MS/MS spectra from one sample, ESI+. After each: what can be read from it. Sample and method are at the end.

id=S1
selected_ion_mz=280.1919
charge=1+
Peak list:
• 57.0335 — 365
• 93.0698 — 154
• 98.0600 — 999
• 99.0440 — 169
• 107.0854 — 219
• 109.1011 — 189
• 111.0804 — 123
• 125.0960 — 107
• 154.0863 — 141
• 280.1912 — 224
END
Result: Composition C16H26NO3+; not identified further. Eluted at 7.5 min.
Fragment ions: 280.1912 = C16H26NO3+ precursor; 154.0863 = C8H12NO2+; 125.0960 = C8H13O+; 111.0804 = C7H11O+; 109.1011 = C8H13+; 107.0854 = C8H11+; 99.0440 = C5H7O2+; 98.0600 = C5H8NO+; 93.0698 = C7H9+; 57.0335 = C3H5O+

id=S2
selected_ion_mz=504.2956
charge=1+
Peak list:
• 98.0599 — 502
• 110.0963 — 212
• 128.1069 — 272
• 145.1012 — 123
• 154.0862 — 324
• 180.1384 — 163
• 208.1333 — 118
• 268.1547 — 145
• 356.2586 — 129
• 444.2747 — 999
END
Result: Ion C28H42NO7+, likely [M+H]+ of C28H41NO7; structure open. Eluted at 7.5 min.
Fragment ions: 444.2747 = C26H38NO5+ loss of C2H4O2; 356.2586 = C23H34NO2+; 268.1547 = C14H22NO4+; 208.1333 = C12H18NO2+; 180.1384 = C11H18NO+; 154.0862 = C8H12NO2+; 145.1012 = C11H13+; 128.1069 = C7H14NO+; 110.0963 = C7H12N+; 98.0599 = C5H8NO+
Possible structures (probability): CC(=O)OC(C)C=CC(=O)NC1CC(C)C(CC=C(C)C=CC2OC3(CC3)CC3(CO3)C2O)OC1C as [M+H]+ (0.18); Spliceostatin B, C=C1CC(C=CC(C)=CCC2OC(C)C(NC(=O)C=CC(C)OC(C)=O)CC2C)OC(CC(=O)O)C1 as [M+H]+ (0.09); COC1(C)CC2(CO2)C(O)C(C=CC(C)=CCC2OC(C)C(NC(=O)C=CC(C)OC(C)=O)CC2C)O1 as [M+H-H2O]+ (0.03); other (0.70)

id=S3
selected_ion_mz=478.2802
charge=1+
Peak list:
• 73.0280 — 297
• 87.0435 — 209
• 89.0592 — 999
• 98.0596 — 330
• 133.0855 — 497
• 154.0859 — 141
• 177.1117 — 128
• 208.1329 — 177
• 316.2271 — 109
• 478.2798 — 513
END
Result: Tentative composition C26H40NO7+. Eluted at 7.6 min.
Fragment ions: 478.2798 = C26H40NO7+ precursor; 316.2271 = C20H30NO2+; 208.1329 = C12H18NO2+; 154.0859 = C8H12NO2+; 98.0596 = C5H8NO+; 87.0435 = C4H7O2+; 73.0280 = C3H5O2+

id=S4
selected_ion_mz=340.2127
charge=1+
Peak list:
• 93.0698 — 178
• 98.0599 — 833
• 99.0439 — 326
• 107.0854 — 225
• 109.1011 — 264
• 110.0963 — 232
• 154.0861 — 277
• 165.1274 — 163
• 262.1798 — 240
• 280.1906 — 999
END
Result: Ion C18H30NO5+, likely [M+H]+ of C18H29NO5; structure open. Eluted at 7.5 min.
Fragment ions: 280.1906 = C16H26NO3+ loss of C2H4O2; 262.1798 = C16H24NO2+ loss of C2H6O3; 165.1274 = C11H17O+; 154.0861 = C8H12NO2+; 110.0963 = C7H12N+; 109.1011 = C8H13+; 107.0854 = C8H11+; 99.0439 = C5H7O2+; 98.0599 = C5H8NO+; 93.0698 = C7H9+

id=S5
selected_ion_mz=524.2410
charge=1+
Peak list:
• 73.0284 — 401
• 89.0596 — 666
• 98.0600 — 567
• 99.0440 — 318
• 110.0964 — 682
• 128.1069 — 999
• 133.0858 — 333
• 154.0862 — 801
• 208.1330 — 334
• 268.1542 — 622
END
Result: Composition C27H39ClNO7+; not identified further. Eluted at 7.7 min.
Fragment ions: 268.1542 = C14H22NO4+; 208.1330 = C12H18NO2+; 154.0862 = C8H12NO2+; 128.1069 = C7H14NO+; 110.0964 = C7H12N+; 99.0440 = C5H7O2+; 98.0600 = C5H8NO+; 73.0284 = C3H5O2+

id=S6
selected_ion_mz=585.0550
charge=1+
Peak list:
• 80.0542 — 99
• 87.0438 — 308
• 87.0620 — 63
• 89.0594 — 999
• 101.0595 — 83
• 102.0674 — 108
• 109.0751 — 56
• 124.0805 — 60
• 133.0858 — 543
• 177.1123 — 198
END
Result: Precursor ion composition C23H21O16S+; no structure assigned. Eluted at 7.6 min.
Fragment ions: 101.0595 = C5H9O2+; 89.0594 = C4H9O2+; 87.0438 = C4H7O2+

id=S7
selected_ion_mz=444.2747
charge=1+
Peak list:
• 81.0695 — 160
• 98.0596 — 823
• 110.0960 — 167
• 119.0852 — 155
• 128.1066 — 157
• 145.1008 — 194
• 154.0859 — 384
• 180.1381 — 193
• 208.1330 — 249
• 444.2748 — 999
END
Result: Composition C26H38NO5+; not identified further. Possibly an in-source product of S2. Eluted at 7.5 min.
Fragment ions: 444.2748 = C26H38NO5+ precursor; 208.1330 = C12H18NO2+; 180.1381 = C11H18NO+; 154.0859 = C8H12NO2+; 145.1008 = C11H13+; 128.1066 = C7H14NO+; 119.0852 = C9H11+; 110.0960 = C7H12N+; 98.0596 = C5H8NO+; 81.0695 = C6H9+

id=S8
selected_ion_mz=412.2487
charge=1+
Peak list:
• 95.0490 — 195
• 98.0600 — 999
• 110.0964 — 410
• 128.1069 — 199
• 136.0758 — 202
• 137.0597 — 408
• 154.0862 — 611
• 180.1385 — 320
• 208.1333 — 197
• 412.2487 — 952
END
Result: Composition C25H34NO4+; not identified further. Possibly formed in the source. Eluted at 7.4 min.
Fragment ions: 412.2487 = C25H34NO4+ precursor; 208.1333 = C12H18NO2+; 180.1385 = C11H18NO+; 154.0862 = C8H12NO2+; 137.0597 = C8H9O2+; 136.0758 = C8H10NO+; 128.1069 = C7H14NO+; 110.0964 = C7H12N+; 98.0600 = C5H8NO+; 95.0490 = C6H7O+

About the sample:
Organism: Burkholderia
Instrument: Orbitrap ID-X
Study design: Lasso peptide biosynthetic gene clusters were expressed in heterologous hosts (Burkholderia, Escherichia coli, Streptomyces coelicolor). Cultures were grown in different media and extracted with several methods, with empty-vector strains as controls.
This injection: extract: XAD resin; method: Orbitrap ID-X LC-MS/MS; medium: M9
Study: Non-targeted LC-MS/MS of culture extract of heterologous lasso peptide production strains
Keywords: Lasso Peptides, Heterologous Production, Natural Products
